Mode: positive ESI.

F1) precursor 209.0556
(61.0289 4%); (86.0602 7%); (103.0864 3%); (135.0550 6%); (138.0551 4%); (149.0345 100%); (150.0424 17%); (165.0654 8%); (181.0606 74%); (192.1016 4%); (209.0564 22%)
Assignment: Ion formula probably C9H9N2O4+. RT 0.6 min.
Assigned peaks: 135.0550 C7H7N2O+; 149.0345 C7H5N2O2+; 150.0424 C7H6N2O2+•; 165.0654 C8H9N2O2+; 181.0606 C8H9N2O3+; 209.0564 C9H9N2O4+ (precursor)

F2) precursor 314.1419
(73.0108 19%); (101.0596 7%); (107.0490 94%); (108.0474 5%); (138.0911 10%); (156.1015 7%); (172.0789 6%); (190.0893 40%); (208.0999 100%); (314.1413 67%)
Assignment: Likely formula C15H23NO4S ([M+H]+, ion C15H24NO4S+). RT 2.6 min.
Assigned peaks: 73.0108 C3H5S+; 101.0596 C5H9O2+; 107.0490 C7H7O+; 108.0474 C3H10NOS+; 138.0911 C8H12NO+; 156.1015 C8H14NO2+; 172.0789 C8H14NOS+; 190.0893 C8H16NO2S+; 208.0999 C8H18NO3S+; 314.1413 C15H24NO4S+ (precursor)

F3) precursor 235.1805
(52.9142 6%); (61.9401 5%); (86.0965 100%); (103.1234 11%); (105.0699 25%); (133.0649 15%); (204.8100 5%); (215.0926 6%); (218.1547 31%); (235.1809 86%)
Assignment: Likely formula C14H22N2O ([M+H]+, ion C14H23N2O+). RT 2.4 min.
Assigned peaks: 86.0965 C5H12N+; 103.1234 C5H15N2+; 105.0699 C8H9+; 133.0649 C9H9O+; 218.1547 C14H20NO+; 235.1809 C14H23N2O+ (precursor)
Chance of each structure for C14H22N2O [M+H]+: N-(5-aminopentyl)-3-phenylpropanamide, NCCCCCNC(=O)CCc1ccccc1 (in silico) 13%; N-(5-aminopentyl)-2-(4-methylphenyl)acetamide, Cc1ccc(CC(=O)NCCCCCN)cc1 4%; not listed 83%

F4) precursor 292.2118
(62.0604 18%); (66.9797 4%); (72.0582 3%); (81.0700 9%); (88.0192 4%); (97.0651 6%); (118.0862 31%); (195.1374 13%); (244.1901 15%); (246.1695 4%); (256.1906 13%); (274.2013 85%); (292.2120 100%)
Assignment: Likely formula C14H29NO5 ([M+H]+, ion C14H30NO5+). RT 2.3 min.
Assigned peaks: 62.0604 C2H8NO+; 81.0700 C6H9+; 97.0651 C6H9O+; 118.0862 C5H12NO2+; 195.1374 C12H19O2+; 244.1901 C13H26NO3+; 246.1695 C12H24NO4+; 256.1906 C14H26NO3+; 274.2013 C14H28NO4+; 292.2120 C14H30NO5+ (precursor)

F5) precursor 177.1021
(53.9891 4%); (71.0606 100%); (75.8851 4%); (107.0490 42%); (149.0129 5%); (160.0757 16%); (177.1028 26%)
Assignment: Likely formula C10H12N2O ([M+H]+, ion C10H13N2O+). RT 0.7 min.
Assigned peaks: 71.0606 C3H7N2+; 107.0490 C7H7O+; 160.0757 C10H10NO+; 177.1028 C10H13N2O+ (precursor)

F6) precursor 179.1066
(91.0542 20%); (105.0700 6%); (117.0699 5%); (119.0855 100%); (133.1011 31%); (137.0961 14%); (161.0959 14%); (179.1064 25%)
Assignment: Level 3: related to the [M+H-H2O]+ ion of 3-hydroxy-4,6-nonadienoic acid, CCC=CC=CC(O)CC(=O)O, with +C2H2 (+26.0157 Da). That gives C11H15O2+. Reads as C2H2 more (two carbons and a double bond). Treat the relationship as a lead only. RT 2.8 min.
Assigned peaks: 91.0542 C7H7+; 105.0700 C8H9+; 117.0699 C9H9+; 119.0855 C9H11+; 137.0961 C9H13O+; 161.0959 C11H13O+; 179.1064 C11H15O2+ (precursor)

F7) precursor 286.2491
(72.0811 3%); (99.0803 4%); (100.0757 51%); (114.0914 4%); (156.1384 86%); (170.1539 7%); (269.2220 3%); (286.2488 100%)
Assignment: Likely formula C15H31N3O2 ([M+H]+, ion C15H32N3O2+). RT 2.4 min.
Assigned peaks: 99.0803 C6H11O+; 100.0757 C5H10NO+; 114.0914 C6H12NO+; 156.1384 C9H18NO+; 170.1539 C10H20NO+; 286.2488 C15H32N3O2+ (precursor)
Chance of each structure for C15H31N3O2 [M+H]+: CCCCCC(=O)NCCCCNCCCNC(C)=O (in silico) 9%; CC(=O)NCCCCNCCCNC(=O)C(C)C(C)C (in silico) 4%; CCCCCC(=O)NCCCNCCCCNC(C)=O (in silico) 4%; CC(=O)NCCCNCCCCNC(=O)C(C)C(C)C (in silico) 3%; not listed 80%

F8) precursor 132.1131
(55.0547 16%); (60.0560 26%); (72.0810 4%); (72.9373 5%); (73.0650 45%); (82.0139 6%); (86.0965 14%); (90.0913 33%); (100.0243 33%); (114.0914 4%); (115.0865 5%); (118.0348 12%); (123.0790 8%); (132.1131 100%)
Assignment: Likely formula C5H13N3O ([M+H]+, ion C5H14N3O+). Class: Organonitrogen compounds. RT 0.3 min.
Assigned peaks: 55.0547 C4H7+; 72.0810 C4H10N+; 73.0650 C4H9O+; 90.0913 C4H12NO+; 115.0865 C5H11N2O+; 132.1131 C5H14N3O+ (precursor)
Chance of each structure for C5H13N3O [M+H]+: 4-Guanidino-1-butanol, N=C(N)NCCCCO 44%; not listed 56%

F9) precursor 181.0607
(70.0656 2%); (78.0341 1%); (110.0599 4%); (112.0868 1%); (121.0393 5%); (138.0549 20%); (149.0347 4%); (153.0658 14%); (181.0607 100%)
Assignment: The ion is C8H9N2O3+. RT 0.5 min.
Assigned peaks: 78.0341 C5H4N+; 110.0599 C6H8NO+; 121.0393 C6H5N2O+; 138.0549 C7H8NO2+; 149.0347 C7H5N2O2+; 153.0658 C7H9N2O2+; 181.0607 C8H9N2O3+ (precursor)

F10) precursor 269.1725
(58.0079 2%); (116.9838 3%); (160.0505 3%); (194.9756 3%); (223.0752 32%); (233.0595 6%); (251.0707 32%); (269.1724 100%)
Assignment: Unassigned. RT 2.1 min.

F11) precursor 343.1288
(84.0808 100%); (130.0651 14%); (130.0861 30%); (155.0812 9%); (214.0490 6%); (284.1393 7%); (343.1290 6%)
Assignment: Formula C18H18N2O5 ([M+H]+), rings plus double bonds: 11. No structure assigned. RT 2.6 min.
Assigned peaks: 84.0808 C5H10N+; 130.0651 C9H8N+; 130.0861 C6H12NO2+; 155.0812 C7H11N2O2+; 214.0490 C12H8NO3+; 343.1290 C18H19N2O5+ (precursor)

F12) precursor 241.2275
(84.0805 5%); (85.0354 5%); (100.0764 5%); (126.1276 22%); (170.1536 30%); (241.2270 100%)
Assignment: Likely formula C14H28N2O ([M+H]+, ion C14H29N2O+). RT 2.6 min.
Assigned peaks: 84.0805 C5H10N+; 100.0764 C5H10NO+; 126.1276 C8H16N+; 170.1536 C10H20NO+; 241.2270 C14H29N2O+ (precursor)

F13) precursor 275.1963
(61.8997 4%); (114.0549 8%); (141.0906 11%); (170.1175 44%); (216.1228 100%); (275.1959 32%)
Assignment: The ion is C13H27N2O4+. RT 1.0 min.
Assigned peaks: 114.0549 C5H8NO2+; 141.0906 C8H13O2+; 170.1175 C9H16NO2+; 216.1228 C10H18NO4+; 275.1959 C13H27N2O4+ (precursor)
Chance of each structure for C13H27N2O4 [M]+: CC(C)CC(NC(=O)CC(O)C[N+](C)(C)C)C(=O)O (in silico) 11%; CCC(C)C(NC(=O)CC(O)C[N+](C)(C)C)C(=O)O (in silico) 7%; not listed 82%

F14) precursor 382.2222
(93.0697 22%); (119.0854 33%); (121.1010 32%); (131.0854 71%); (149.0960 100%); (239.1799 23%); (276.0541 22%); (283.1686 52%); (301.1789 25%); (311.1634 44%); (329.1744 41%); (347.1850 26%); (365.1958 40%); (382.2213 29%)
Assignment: Likely formula C20H28O6 ([M+NH4]+, ion C20H32NO6+). RT 2.7 min.
Assigned peaks: 93.0697 C7H9+; 119.0854 C9H11+; 131.0854 C10H11+; 149.0960 C10H13O+; 239.1799 C18H23+; 283.1686 C19H23O2+; 301.1789 C19H25O3+; 311.1634 C20H23O3+; 329.1744 C20H25O4+; 347.1850 C20H27O5+; 365.1958 C20H29O6+; 382.2213 C20H32NO6+ (precursor)
Chance of each structure for C20H28O6 [M+NH4]+: CC1C(=O)C23CC1CCC2C12COC(O)C1C(C)(C)C(O)CC2OC3=O 10%; not listed 90%

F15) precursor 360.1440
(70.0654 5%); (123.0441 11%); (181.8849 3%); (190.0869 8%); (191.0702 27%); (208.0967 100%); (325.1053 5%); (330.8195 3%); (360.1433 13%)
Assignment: Likely formula C19H21NO6 ([M+H]+, ion C19H22NO6+). Class: Flavonoids. RT 2.6 min.
Assigned peaks: 70.0654 C4H8N+; 123.0441 C7H7O2+; 190.0869 C11H12NO2+; 191.0702 C11H11O3+; 208.0967 C11H14NO3+; 360.1433 C19H22NO6+ (precursor)
Chance of each structure for C19H21NO6 [M+H]+: Oc1ccc(C2Oc3cc(O)c(C4CCCN4)c(O)c3CC2O)cc1O (in silico) 12%; Oc1ccc(C2Oc3c(c(O)cc(O)c3C3CCCN3)CC2O)cc1O (in silico) 3%; not listed 85%

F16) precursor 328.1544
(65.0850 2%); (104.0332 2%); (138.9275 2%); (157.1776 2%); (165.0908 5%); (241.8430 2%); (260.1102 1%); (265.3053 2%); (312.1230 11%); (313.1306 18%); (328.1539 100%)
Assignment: The ion is C19H22NO4+. RT 2.6 min.
Assigned peaks: 104.0332 C3H6NO3+; 165.0908 C10H13O2+; 312.1230 C18H18NO4+; 313.1306 C18H19NO4+•; 328.1539 C19H22NO4+ (precursor)
Chance of each structure for C19H21NO4 [M+H]+: COc1cc2c(cc1OC)C1CC(=O)C3=C(CCCC3=O)N1CC2 7%; COc1ccc(C2=NCCc3cc(OC)c(OC)cc32)cc1OC 7%; COc1cc2c(cc1OC)C1CCc3cc(O)c(O)cc3N1CC2 (in silico) 6%; not listed 80%

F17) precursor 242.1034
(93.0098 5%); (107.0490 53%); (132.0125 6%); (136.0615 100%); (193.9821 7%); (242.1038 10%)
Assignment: Likely formula C12H11N5O ([M+H]+, ion C12H12N5O+). Class: Imidazopyrimidines. RT 1.0 min.
Assigned peaks: 107.0490 C7H7O+; 136.0615 C5H6N5+; 242.1038 C12H12N5O+ (precursor)
Chance of each structure for C12H11N5O [M+H]+: meta-topolin, Oc1cccc(CNc2ncnc3[nH]cnc23)c1 16%; 2-[(7H-purin-6-ylamino)methyl]phenol, Oc1ccccc1CNc1ncnc2nc[nH]c12 8%; 4-[(7H-purin-6-ylamino)methyl]phenol, Oc1ccc(CNc2ncnc3nc[nH]c23)cc1 6%; not listed 70%

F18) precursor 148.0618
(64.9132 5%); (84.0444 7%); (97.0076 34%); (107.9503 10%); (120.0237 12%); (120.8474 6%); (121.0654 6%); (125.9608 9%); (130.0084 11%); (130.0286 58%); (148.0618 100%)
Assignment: No annotation. RT 2.5 min.

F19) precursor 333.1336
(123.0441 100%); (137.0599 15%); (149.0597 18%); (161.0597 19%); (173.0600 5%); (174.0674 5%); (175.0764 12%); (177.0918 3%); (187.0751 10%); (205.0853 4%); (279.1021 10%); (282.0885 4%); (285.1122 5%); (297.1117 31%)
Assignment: Likely formula C18H20O6 ([M+H]+, ion C18H21O6+). RT 2.4 min.
Assigned peaks: 123.0441 C7H7O2+; 137.0599 C8H9O2+; 149.0597 C9H9O2+; 161.0597 C10H9O2+; 173.0600 C11H9O2+; 187.0751 C12H11O2+; 205.0853 C12H13O3+; 279.1021 C18H15O3+; 285.1122 C17H17O4+; 297.1117 C18H17O4+

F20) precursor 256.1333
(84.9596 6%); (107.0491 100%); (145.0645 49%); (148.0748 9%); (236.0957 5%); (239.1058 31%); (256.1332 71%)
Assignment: The ion is C16H18NO2+. Class: Isoquinolines and derivatives. RT 2.1 min.
Assigned peaks: 107.0491 C7H7O+; 145.0645 C10H9O+; 148.0748 C9H10NO+; 239.1058 C16H15O2+; 256.1332 C16H18NO2+ (precursor)

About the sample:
Source given for the study: environmental samples
MS platform: Q Exactive
Preparation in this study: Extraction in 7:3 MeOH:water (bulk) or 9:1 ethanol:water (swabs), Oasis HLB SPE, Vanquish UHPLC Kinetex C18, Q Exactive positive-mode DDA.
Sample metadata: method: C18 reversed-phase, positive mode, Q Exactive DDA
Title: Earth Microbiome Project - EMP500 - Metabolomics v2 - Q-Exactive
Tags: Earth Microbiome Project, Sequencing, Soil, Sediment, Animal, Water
